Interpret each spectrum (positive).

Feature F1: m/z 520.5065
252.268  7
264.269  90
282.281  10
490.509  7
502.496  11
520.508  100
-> Ion formula C34H66NO2+; adduct and structure open. RT 5.9 min.
Assigned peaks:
520.508 C34H66NO2+ (precursor)
502.496 C34H64NO+
282.281 C18H36NO+
264.269 C18H34N+
252.268 C17H34N+

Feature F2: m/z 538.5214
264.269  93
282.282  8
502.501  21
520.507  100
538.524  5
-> Fragments are those of a ceramide. Mass fits Cer 18:1;O2/16:0, C34H67NO3, as [M+H]+. RT 5.9 min.
Assigned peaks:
538.524 C34H68NO3+ (precursor)
520.507 C34H66NO2+
502.501 C34H64NO+
264.269 C18H34N+

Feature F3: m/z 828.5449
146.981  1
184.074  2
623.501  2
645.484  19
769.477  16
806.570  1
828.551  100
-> Likely formula C46H80NO8P ([M+Na]+, ion C46H80NNaO8P+). RT 5.9 min.
Assigned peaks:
828.551 C46H80NNaO8P+ (precursor)
769.477 C43H71NaO8P+
146.981 C2H5NaO4P+

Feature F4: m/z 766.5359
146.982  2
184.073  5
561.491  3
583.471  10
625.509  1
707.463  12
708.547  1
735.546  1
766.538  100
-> Ion formula C41H78NNaO8P+; adduct and structure open. RT 6.0 min.
Assigned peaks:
766.538 C41H78NNaO8P+ (precursor)
707.463 C38H69NaO8P+
146.982 C2H5NaO4P+

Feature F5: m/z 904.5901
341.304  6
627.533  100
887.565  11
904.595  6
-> Lipid: PI 38:4 (C47H83O13P, [M+NH4]+). RT 6.0 min.
Assigned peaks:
904.595 C47H87NO13P+ (precursor)
887.565 C47H84O13P+
627.533 C41H71O4+
341.304 C21H41O3+

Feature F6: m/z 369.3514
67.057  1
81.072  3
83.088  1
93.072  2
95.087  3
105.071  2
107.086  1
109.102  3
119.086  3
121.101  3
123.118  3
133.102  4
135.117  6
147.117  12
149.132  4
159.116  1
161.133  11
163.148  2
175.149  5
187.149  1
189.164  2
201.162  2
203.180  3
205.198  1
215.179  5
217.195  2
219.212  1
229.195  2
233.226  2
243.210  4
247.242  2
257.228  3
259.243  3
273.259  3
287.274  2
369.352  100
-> Ion formula C27H45+; adduct and structure open. Class: Steroids and steroid derivatives. RT 6.0 min.
Assigned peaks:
369.352 C27H45+ (precursor)
287.274 C21H35+
273.259 C20H33+
259.243 C19H31+
257.228 C19H29+
247.242 C18H31+
243.210 C18H27+
233.226 C17H29+
229.195 C17H25+
219.212 C16H27+
217.195 C16H25+
215.179 C16H23+
203.180 C15H23+
189.164 C14H21+
187.149 C14H19+
175.149 C13H19+
163.148 C12H19+
161.133 C12H17+
159.116 C12H15+
149.132 C11H17+
147.117 C11H15+
135.117 C10H15+
133.102 C10H13+
123.118 C9H15+
121.101 C9H13+
119.086 C9H11+
109.102 C8H13+
107.086 C8H11+
95.087 C7H11+

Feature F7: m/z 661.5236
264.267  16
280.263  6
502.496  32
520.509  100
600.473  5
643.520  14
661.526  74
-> [M+H]+ of PE-Cer 34:1;O2, C36H73N2O6P. RT 6.0 min.
Assigned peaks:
661.526 C36H74N2O6P+ (precursor)
643.520 C36H72N2O5P+
600.473 C34H67NO5P+
520.509 C34H66NO2+
502.496 C34H64NO+
280.263 C18H34NO+
264.267 C18H34N+

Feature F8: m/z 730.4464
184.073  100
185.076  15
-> Precursor ion composition C41H65NO8P+; no structure assigned. RT 6.0 min.
Assigned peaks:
184.073 C5H15NO4P+

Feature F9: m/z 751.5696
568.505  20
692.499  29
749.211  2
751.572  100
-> [M+Na]+ of SM 36:2;O2, C41H81N2O6P. RT 6.0 min.
Assigned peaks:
751.572 C41H81N2NaO6P+ (precursor)
692.499 C38H72NNaO6P+

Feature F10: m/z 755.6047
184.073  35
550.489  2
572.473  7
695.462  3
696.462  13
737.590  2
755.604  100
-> Likely formula C43H83N2O6P ([M+H]+, ion C43H84N2O6P+). RT 6.0 min.
Assigned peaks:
755.604 C43H84N2O6P+ (precursor)
184.073 C5H15NO4P+

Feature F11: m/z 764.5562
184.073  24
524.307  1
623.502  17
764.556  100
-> ether phosphatidylcholine; PC O-36:6; C44H78NO7P; [M+H]+. RT 6.0 min.
Assigned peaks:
764.556 C44H79NO7P+ (precursor)
184.073 C5H15NO4P+

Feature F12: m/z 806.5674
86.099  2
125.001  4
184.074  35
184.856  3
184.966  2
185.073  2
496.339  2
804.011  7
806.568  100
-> Lipid: PC 38:6 (C46H80NO8P, [M+H]+). RT 6.1 min.
Assigned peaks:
806.568 C46H81NO8P+ (precursor)
184.074 C5H15NO4P+
125.001 C2H6O4P+

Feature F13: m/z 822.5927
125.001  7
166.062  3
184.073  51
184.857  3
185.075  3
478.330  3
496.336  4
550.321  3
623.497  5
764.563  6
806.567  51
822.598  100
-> Best ion formula, uncertain: C47H85NO8P+. RT 6.1 min.
Assigned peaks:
822.598 C47H85NO8P+ (precursor)
806.567 C46H81NO8P+
764.563 C44H79NO7P+
623.497 C34H72O7P+
478.330 C24H49NO6P+
184.073 C5H15NO4P+
166.062 C5H13NO3P+
125.001 C2H6O4P+

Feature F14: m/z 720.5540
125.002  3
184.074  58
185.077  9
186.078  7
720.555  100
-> Level 3: PC 31:0 | C39H78NO8P | [M+H]+. RT 6.2 min.
Assigned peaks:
720.555 C39H79NO8P+ (precursor)
184.074 C5H15NO4P+

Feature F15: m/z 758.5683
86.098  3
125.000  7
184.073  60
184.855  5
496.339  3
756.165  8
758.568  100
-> phosphatidylcholine; PC 34:2; C42H80NO8P; [M+H]+. RT 6.2 min.
Assigned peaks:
758.568 C42H81NO8P+ (precursor)
496.339 C24H51NO7P+
184.073 C5H15NO4P+
125.000 C2H6O4P+

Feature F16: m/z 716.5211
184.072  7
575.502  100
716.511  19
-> Ion formula C39H75NO8P+; adduct and structure open. RT 6.2 min.
Assigned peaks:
575.502 C37H67O4+
184.072 C5H15NO4P+

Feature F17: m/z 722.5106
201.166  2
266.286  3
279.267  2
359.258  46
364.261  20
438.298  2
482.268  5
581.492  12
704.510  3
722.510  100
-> Likely formula C41H72NO7P ([M+H]+, ion C41H73NO7P+). Class: Glycerophospholipids. RT 6.3 min.
Assigned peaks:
722.510 C41H73NO7P+ (precursor)
581.492 C39H65O3+
482.268 C25H41NO6P+
438.298 C21H45NO6P+
364.261 C18H39NO4P+
359.258 C23H35O3+
279.267 C19H35O+
266.286 C18H36N+

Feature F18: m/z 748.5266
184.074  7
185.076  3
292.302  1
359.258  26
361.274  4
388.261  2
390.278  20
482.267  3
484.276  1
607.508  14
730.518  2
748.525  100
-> Ion formula C43H75NO7P+; adduct and structure open. RT 6.4 min.
Assigned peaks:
748.525 C43H75NO7P+ (precursor)
730.518 C43H73NO6P+
482.267 C25H41NO6P+
388.261 C20H39NO4P+
361.274 C23H37O3+
359.258 C23H35O3+
292.302 C20H38N+
184.074 C5H15NO4P+

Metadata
Species named by the depositors: Homo sapiens/Rattus norvegicus
This injection: method: QTOF positive mode
Study: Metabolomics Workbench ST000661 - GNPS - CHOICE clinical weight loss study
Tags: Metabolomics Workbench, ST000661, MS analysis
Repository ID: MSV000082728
